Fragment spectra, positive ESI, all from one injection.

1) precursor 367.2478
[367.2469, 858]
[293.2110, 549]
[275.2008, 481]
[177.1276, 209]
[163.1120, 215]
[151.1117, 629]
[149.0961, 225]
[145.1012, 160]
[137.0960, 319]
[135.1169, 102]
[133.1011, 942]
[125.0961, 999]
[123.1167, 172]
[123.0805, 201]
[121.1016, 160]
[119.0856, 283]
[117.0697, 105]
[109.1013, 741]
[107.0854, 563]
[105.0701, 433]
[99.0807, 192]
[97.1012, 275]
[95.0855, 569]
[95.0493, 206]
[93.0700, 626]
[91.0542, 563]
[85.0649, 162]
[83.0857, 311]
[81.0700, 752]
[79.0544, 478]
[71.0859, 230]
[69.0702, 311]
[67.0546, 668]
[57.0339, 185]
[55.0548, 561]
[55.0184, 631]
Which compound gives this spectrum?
Fragment formulas: 133.1011 C10H13+, 125.0961 C8H13O+. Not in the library, but it fragments like Sterebin A (CC(=O)C=CC1C(C)(O)C(O)C(O)C2C(C)(C)CCCC21C) offset by +56.0262 = +C3H4O. Ion C21H35O5+, neutral C21H34O5. The link is tentative. Observed at 353 s.

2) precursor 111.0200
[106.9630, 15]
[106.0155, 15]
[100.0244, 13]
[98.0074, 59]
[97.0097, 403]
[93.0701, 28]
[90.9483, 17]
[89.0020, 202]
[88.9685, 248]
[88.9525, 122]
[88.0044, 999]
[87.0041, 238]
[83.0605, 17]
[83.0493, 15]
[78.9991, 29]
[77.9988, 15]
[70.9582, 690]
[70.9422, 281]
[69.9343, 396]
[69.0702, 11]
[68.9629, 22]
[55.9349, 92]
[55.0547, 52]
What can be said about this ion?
Unassigned. Observed at 224 s.

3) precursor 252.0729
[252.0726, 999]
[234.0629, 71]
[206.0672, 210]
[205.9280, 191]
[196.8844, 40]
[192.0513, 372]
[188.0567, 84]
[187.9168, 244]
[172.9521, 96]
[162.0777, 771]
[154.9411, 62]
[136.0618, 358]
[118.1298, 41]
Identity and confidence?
Main product ions: 192.0513 C7H6N5O2+, 162.0777 C7H8N5+, 136.0618 C5H6N5+. The ion is C9H10N5O4+. Class: Carboxylic acids and derivatives. Observed at 34 s.

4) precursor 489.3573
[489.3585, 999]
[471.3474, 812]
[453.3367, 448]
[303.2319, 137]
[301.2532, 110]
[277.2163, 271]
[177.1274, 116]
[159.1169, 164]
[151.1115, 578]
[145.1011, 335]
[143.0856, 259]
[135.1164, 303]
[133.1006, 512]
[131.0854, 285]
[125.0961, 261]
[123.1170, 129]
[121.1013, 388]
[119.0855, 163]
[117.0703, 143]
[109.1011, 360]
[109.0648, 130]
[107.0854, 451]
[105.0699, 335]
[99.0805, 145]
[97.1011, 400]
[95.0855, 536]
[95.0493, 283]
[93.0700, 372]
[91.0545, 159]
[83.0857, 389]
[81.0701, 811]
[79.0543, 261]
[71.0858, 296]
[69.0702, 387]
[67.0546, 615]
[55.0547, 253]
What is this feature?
The ion is C30H49O5+. Observed at 387 s.

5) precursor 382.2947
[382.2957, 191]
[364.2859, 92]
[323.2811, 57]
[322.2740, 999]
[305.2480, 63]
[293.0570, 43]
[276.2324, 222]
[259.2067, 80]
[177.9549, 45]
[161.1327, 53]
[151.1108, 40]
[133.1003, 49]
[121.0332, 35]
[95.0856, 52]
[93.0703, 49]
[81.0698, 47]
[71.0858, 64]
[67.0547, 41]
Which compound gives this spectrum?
The ion is C22H40NO4+. Observed at 410 s.

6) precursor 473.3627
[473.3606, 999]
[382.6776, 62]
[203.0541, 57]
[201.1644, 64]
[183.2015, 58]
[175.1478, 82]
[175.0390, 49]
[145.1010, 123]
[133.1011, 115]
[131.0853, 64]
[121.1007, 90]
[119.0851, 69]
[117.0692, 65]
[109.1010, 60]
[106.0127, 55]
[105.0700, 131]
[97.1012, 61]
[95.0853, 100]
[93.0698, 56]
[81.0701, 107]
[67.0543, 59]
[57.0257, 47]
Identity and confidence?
The ion is C30H49O4+. Observed at 388 s.
Chance of each structure for C30H48O4 [M+H]+: CCC=CCC=CCC=CCC=CCC=CCCCCCC(=O)OC(CCCCC)CC(=O)O (0.11); Echinocystic acid, CC1(C)CCC2(C(=O)O)C(O)CC3(C)C(=CCC4C5(C)CCC(O)C(C)(C)C5CCC43C)C2C1 (0.03); none of these (0.86)

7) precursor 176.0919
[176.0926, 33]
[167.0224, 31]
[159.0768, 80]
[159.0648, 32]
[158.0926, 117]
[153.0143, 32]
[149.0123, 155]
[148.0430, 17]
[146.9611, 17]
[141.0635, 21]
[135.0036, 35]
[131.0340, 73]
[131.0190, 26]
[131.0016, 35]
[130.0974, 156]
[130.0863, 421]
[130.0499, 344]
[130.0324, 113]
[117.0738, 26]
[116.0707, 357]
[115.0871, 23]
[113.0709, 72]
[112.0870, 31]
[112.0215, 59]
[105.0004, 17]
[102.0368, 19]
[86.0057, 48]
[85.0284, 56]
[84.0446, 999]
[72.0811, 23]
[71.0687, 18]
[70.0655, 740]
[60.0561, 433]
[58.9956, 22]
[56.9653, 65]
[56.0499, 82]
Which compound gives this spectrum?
Fragment formulas: 84.0446 C4H6NO+, 70.0655 C4H8N+. C7H14NO4+; most likely C7H13NO4 as [M+H]+. No structure assigned. Class: Carboxylic acids and derivatives. Observed at 22 s.

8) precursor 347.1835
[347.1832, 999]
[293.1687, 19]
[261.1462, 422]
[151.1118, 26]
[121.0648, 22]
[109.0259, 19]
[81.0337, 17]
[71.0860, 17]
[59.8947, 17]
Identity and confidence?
Assigned ions: 261.1462 C14H22NaO3+, 151.1118 C10H15O+, 121.0648 C8H9O+, 109.0259 C4H6NaO2+, 81.0337 C5H5O+. C18H28NaO5+; most likely C18H28O5 as [M+Na]+. No structure assigned. Observed at 292 s.

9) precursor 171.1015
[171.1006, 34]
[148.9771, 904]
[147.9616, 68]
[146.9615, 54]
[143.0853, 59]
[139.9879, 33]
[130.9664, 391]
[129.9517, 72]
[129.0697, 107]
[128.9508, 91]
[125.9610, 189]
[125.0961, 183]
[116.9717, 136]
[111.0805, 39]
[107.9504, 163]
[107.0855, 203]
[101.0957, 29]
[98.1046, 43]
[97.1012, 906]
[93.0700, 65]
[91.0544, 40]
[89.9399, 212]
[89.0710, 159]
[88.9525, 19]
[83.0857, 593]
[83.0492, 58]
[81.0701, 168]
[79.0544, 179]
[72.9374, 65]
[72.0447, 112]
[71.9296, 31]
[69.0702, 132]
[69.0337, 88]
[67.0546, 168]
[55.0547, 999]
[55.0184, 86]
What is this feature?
Fragments: 125.0961 C8H13O+, 107.0855 C8H11+, 97.1012 C7H13+, 83.0857 C6H11+, 79.0544 C6H7+, 55.0547 C4H7+. The ion is C9H15O3+. Class: Lactones. Observed at 388 s.

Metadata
Source: Mus musculus
Acquired on: Q Exactive
Study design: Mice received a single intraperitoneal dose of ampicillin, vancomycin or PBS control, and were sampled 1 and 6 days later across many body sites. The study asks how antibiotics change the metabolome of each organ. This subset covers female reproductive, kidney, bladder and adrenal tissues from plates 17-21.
Sex: female
Extract: methanol-water (1:1)
Material: uterus
Method: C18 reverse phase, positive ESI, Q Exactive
Title: ABX 3D Mouse Plates 17-21
Accession: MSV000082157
